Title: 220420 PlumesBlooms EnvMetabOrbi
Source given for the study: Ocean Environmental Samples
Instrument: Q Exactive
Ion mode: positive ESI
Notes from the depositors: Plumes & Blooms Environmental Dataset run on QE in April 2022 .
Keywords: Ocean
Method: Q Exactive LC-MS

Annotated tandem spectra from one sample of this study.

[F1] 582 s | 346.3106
133.0649 / 100 = C9H9O+; 214.2531 / 11 = C14H32N+; 346.3108 / 34 = C23H40NO+ precursor
Identity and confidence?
Composition C23H40NO+; not identified further. Estimated probability 0.99.

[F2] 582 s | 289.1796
81.0700 / 14 = C6H9+; 109.0650 / 13 = C7H9O+; 119.0856 / 14 = C9H11+; 155.0705 / 14 = C8H11O3+; 171.1169 / 21 = C13H15+; 173.0961 / 18 = C12H13O+; 189.1275 / 23 = C13H17O+; 195.1017 / 19 = C11H15O3+;
225.1637 / 14 = C17H21+; 229.1586 / 16 = C16H21O+; 231.1381 / 16 = C15H19O2+; 243.1742 / 18 = C17H23O+; 271.1694 / 45 = C18H23O2+; 289.1802 / 100 = C18H25O3+ precursor
Annotation?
Composition C18H25O3+; not identified further. Estimated probability 1.00.

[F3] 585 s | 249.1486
85.0650 / 75 = C5H9O+; 121.0285 / 11 = C7H5O2+; 127.0756 / 2; 135.0805 / 6 = C9H11O+; 147.0806 / 3; 149.0599 / 100 = C9H9O2+; 161.0961 / 4 = C11H13O+; 175.1119 / 19 = C12H15O+;
189.1276 / 6 = C13H17O+; 217.1226 / 20 = C14H17O2+; 232.1281 / 3; 249.1492 / 24 = C15H21O3+ precursor
What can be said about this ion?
Composition C15H21O3+; not identified further. Estimated probability 0.99.

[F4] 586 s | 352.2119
95.0857 / 26 = C7H11+; 231.1745 / 44 = C16H23O+; 243.1746 / 27 = C17H23O+; 257.1539 / 74 = C17H21O2+; 259.1691 / 20 = C17H23O2+; 271.1694 / 29 = C18H23O2+; 275.1642 / 65 = C17H23O3+; 285.1490 / 100 = C18H21O3+;
303.1598 / 100 = C18H23O4+; 317.1747 / 27 = C19H25O4+; 317.2113 / 34; 335.1850 / 29 = C19H27O5+; 335.2219 / 26; 352.2101 / 21 = C19H30NO5+ precursor
Best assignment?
Composition C19H30NO5+; not identified further. Estimated probability 1.00.

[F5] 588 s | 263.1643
85.0650 / 6 = C5H9O+; 119.0856 / 7 = C9H11+; 147.0805 / 5 = C10H11O+; 161.0963 / 20 = C11H13O+; 175.1119 / 6 = C12H15O+; 179.1069 / 5 = C11H15O2+; 189.0913 / 11 = C12H13O2+; 193.0862 / 17 = C11H13O3+;
203.1434 / 11 = C14H19O+; 207.1016 / 11 = C12H15O3+; 227.1433 / 7 = C16H19O+; 231.1383 / 9 = C15H19O2+; 245.1538 / 23 = C16H21O2+; 263.1646 / 100 = C16H23O3+ precursor
Identity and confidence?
Composition C16H23O3+; not identified further. Estimated probability 1.00.

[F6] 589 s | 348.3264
91.0543 / 27 = C7H7+; 93.0699 / 1; 95.0857 / 1; 107.0492 / 38 = C7H7O+; 119.0856 / 1; 240.2688 / 23 = C16H34N+; 242.2844 / 26 = C16H36N+; 256.2635 / 19 = C16H34NO+;
285.1856 / 2; 313.1798 / 2; 313.2169 / 1; 330.2144 / 2; 331.1902 / 3; 348.3265 / 100 = C23H42NO+ precursor
Annotation?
Composition C23H42NO+; not identified further. Estimated probability 0.99.

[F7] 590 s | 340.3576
81.0701 / 4; 85.1013 / 5 = C6H13+; 95.0856 / 6 = C7H11+; 113.0961 / 4 = C7H13O+; 155.1431 / 100 = C10H19O+; 186.2217 / 15 = C12H28N+; 212.2373 / 2; 340.3577 / 49 = C22H46NO+ precursor
Which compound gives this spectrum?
Composition C22H46NO+; not identified further. Estimated probability 1.00.

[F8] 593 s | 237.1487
107.0855 / 3 = C8H11+; 119.0857 / 3 = C9H11+; 123.0805 / 5 = C8H11O+; 127.0754 / 12 = C7H11O2+; 133.1012 / 3 = C10H13+; 135.0805 / 8 = C9H11O+; 153.0911 / 38 = C9H13O2+; 163.0755 / 3 = C10H11O2+;
173.1326 / 11 = C13H17+; 175.1482 / 9 = C13H19+; 191.1431 / 9 = C13H19O+; 209.1537 / 19 = C13H21O2+; 219.1381 / 26 = C14H19O2+; 237.1487 / 100 = C14H21O3+ precursor
What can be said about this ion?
Composition C14H21O3+; not identified further. Estimated probability 1.00.
